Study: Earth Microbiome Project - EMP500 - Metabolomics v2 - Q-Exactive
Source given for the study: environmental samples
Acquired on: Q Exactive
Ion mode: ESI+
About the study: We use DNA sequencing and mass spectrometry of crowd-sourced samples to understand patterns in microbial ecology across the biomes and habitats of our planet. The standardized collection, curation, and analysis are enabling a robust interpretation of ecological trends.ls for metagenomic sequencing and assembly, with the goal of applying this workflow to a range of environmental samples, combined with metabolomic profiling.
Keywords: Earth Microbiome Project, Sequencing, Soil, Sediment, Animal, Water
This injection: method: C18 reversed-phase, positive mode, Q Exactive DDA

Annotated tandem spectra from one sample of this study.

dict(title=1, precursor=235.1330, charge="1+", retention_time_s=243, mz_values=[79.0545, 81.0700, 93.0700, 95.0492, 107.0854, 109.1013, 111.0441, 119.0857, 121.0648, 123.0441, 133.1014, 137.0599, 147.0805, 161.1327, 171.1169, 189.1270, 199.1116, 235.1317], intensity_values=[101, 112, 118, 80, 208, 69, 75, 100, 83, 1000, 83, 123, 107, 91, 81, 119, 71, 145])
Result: The ion is C14H19O3+. (p = 1.00).
Assigned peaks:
79.0545: C6H7+
81.0700: C6H9+
93.0700: C7H9+
95.0492: C6H7O+
107.0854: C8H11+
109.1013: C8H13+
111.0441: C6H7O2+
119.0857: C9H11+
121.0648: C8H9O+
123.0441: C7H7O2+
133.1014: C10H13+
137.0599: C8H9O2+ (C6H10O lost)
147.0805: C10H11O+ (C4H8O2 lost)
161.1327: C12H17+ (C2H2O3 lost)
171.1169: C13H15+ (CH2O2 + H2O lost)
189.1270: C13H17O+ (CH2O2 lost)
199.1116: C14H15O+ (2 H2O lost)
235.1317: precursor

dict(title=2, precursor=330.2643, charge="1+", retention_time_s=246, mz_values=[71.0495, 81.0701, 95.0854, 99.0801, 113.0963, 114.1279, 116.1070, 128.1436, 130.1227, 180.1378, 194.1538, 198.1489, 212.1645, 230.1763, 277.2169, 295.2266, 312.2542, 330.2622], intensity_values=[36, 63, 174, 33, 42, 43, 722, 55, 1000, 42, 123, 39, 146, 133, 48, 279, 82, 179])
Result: The ion is C18H36NO4+. (p = 0.98).
Assigned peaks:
81.0701: C6H9+
95.0854: C7H11+
113.0963: C7H13O+
114.1279: C7H16N+
116.1070: C6H14NO+
128.1436: C8H18N+
130.1227: C7H16NO+
180.1378: C11H18NO+
212.1645: C12H22NO2+
277.2169: C18H29O2+ (2 H2O + NH3 lost)
295.2266: C18H31O3+ (H2O + NH3 lost)
312.2542: C18H34NO3+ (H2O lost)
330.2622: precursor

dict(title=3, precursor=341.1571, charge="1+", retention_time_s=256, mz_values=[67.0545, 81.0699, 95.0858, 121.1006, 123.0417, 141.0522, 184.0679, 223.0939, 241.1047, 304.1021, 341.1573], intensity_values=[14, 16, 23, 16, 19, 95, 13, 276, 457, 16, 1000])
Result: C15H26NaO7+; most likely C15H26O7 as [M+Na]+. No structure assigned. (p = 0.97).
Assigned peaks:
95.0858: C7H11+
123.0417: C5H8NaO2+
141.0522: C5H10NaO3+
223.0939: C10H16NaO4+
241.1047: C10H18NaO5+
341.1573: precursor

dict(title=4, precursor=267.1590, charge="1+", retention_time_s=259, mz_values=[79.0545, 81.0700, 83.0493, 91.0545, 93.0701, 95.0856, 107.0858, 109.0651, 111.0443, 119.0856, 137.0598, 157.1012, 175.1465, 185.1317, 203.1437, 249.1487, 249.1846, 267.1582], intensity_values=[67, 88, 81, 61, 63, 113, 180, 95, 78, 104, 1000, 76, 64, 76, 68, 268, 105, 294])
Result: The ion is C15H23O4+. (p = 1.00).
Assigned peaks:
79.0545: C6H7+
81.0700: C6H9+
83.0493: C5H7O+
91.0545: C7H7+
93.0701: C7H9+
95.0856: C7H11+
107.0858: C8H11+
109.0651: C7H9O+
111.0443: C6H7O2+
119.0856: C9H11+
137.0598: C8H9O2+
157.1012: C12H13+
185.1317: C14H17+ (CH6O4 lost)
203.1437: C14H19O+ (CH2O2 + H2O lost)
249.1487: C15H21O3+ (H2O lost)
267.1582: precursor

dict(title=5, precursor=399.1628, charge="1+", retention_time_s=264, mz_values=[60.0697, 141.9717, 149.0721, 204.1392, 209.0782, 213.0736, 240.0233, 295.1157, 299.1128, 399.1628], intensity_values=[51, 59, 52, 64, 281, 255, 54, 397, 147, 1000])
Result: C17H28NaO9+; most likely C17H28O9 as [M+Na]+. No structure assigned. (p = 0.97).
Assigned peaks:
209.0782: C9H14NaO4+
213.0736: C8H14NaO5+
240.0233: C8H9NaO7+•
295.1157: C13H20NaO6+
299.1128: C14H19O7+
399.1628: precursor
Candidates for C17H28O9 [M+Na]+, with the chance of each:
COC(=O)CC(C)OC(=O)CC(C)OC(=O)CC(C)OC(=O)CC(C)O (in silico): 0.20
something else: 0.80

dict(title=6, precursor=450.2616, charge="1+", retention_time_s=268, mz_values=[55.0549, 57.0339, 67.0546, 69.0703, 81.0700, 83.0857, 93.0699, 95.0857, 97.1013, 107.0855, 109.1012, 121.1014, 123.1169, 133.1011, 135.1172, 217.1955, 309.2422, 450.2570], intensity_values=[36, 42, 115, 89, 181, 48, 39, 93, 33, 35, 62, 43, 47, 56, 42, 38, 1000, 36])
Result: [M+H]+ of LPE 16:2, C21H40NO7P (rule-based lipid annotation).
Assigned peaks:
57.0339: C3H5O+
67.0546: C5H7+
69.0703: C5H9+
81.0700: C6H9+
83.0857: C6H11+
95.0857: C7H11+
109.1012: C8H13+
121.1014: C9H13+
123.1169: C9H15+
133.1011: C10H13+
135.1172: C10H15+
309.2422: C19H33O3+
450.2570: precursor

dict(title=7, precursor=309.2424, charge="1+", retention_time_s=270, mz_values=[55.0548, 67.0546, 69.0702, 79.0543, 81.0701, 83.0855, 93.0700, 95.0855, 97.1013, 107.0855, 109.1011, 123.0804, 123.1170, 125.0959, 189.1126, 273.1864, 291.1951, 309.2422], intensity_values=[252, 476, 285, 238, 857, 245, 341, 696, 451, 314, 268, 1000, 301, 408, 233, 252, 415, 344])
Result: The ion is C19H33O3+. Possibly formed in the source. (p = 1.00) Possibly an in-source product of 6.
Assigned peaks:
55.0548: C4H7+
67.0546: C5H7+
69.0702: C5H9+
79.0543: C6H7+
81.0701: C6H9+
83.0855: C6H11+
93.0700: C7H9+
95.0855: C7H11+
97.1013: C7H13+
107.0855: C8H11+
109.1011: C8H13+
123.0804: C8H11O+
123.1170: C9H15+
125.0959: C8H13O+
309.2422: precursor

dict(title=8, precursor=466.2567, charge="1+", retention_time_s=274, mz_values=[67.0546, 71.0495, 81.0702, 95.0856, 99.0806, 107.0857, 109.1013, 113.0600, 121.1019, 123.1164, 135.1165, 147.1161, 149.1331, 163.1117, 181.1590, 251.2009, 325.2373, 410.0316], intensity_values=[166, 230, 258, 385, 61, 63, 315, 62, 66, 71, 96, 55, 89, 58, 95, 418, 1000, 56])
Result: The ion is C21H41NO8P+. (p = 0.98).
Assigned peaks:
67.0546: C5H7+
71.0495: C4H7O+
81.0702: C6H9+
95.0856: C7H11+
99.0806: C6H11O+
107.0857: C8H11+
109.1013: C8H13+
113.0600: C6H9O2+
121.1019: C9H13+
123.1164: C9H15+
135.1165: C10H15+
147.1161: C11H15+
149.1331: C11H17+
163.1117: C11H15O+
181.1590: C12H21O+
251.2009: C16H27O2+
325.2373: C19H33O4+

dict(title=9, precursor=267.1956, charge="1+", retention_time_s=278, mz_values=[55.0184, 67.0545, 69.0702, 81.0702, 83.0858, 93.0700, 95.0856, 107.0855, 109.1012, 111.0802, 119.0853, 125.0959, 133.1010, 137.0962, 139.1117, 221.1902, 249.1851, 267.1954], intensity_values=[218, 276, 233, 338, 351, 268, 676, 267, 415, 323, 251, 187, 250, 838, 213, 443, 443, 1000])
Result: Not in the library, but it fragments like FA 18:3;O offset by -28.0313 = -C2H4. Formula C16H26O3, [M+H]+. Most simply C2H4 fewer (chain two carbons shorter), position undetermined. The formula is firmer than the structure.
Assigned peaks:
55.0184: C3H3O+
67.0545: C5H7+
69.0702: C5H9+
81.0702: C6H9+
83.0858: C6H11+
93.0700: C7H9+
95.0856: C7H11+
107.0855: C8H11+
109.1012: C8H13+
111.0802: C7H11O+
119.0853: C9H11+
125.0959: C8H13O+
133.1010: C10H13+
137.0962: C9H13O+
221.1902: C15H25O+ (CH2O2 lost)
249.1851: C16H25O2+ (H2O lost)
267.1954: precursor

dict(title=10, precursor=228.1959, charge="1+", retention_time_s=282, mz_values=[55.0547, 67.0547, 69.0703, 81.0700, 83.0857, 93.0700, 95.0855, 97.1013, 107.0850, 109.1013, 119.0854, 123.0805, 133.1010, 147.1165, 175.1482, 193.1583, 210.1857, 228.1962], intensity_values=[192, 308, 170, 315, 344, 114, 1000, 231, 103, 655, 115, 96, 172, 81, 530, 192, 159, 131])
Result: The ion is C13H26NO2+. Likely class: Fatty Acyls. (p = 1.00).
Assigned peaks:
55.0547: C4H7+
67.0547: C5H7+
69.0703: C5H9+
81.0700: C6H9+
83.0857: C6H11+
93.0700: C7H9+
95.0855: C7H11+
97.1013: C7H13+
107.0850: C8H11+
109.1013: C8H13+
119.0854: C9H11+
123.0805: C8H11O+
133.1010: C10H13+ (C3H13NO2 lost)
147.1165: C11H15+ (C2H11NO2 lost)
175.1482: C13H19+ (2 H2O + NH3 lost)
193.1583: C13H21O+ (H2O + NH3 lost)
210.1857: C13H24NO+ (H2O lost)
228.1962: precursor

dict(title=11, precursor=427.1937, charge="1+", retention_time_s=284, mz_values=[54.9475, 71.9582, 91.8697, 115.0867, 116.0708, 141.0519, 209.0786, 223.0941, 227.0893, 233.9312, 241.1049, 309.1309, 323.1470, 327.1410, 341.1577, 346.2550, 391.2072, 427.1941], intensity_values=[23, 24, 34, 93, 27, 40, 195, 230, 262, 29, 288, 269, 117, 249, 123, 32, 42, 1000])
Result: C19H32NaO9+; most likely C19H32O9 as [M+Na]+. No structure assigned. (p = 0.98).
Assigned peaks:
141.0519: C5H10NaO3+
209.0786: C9H14NaO4+
223.0941: C10H16NaO4+
227.0893: C9H16NaO5+
241.1049: C10H18NaO5+
309.1309: C14H22NaO6+
323.1470: C15H24NaO6+
327.1410: C14H24NaO7+
341.1577: C15H26NaO7+ (C4H6O2 lost)
427.1941: precursor

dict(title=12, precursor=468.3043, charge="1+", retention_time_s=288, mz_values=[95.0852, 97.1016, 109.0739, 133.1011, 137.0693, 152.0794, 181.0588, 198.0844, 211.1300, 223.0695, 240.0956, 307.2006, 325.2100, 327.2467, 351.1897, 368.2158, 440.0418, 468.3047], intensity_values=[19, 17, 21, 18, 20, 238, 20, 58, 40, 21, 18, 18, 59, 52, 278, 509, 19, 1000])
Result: Unassigned.
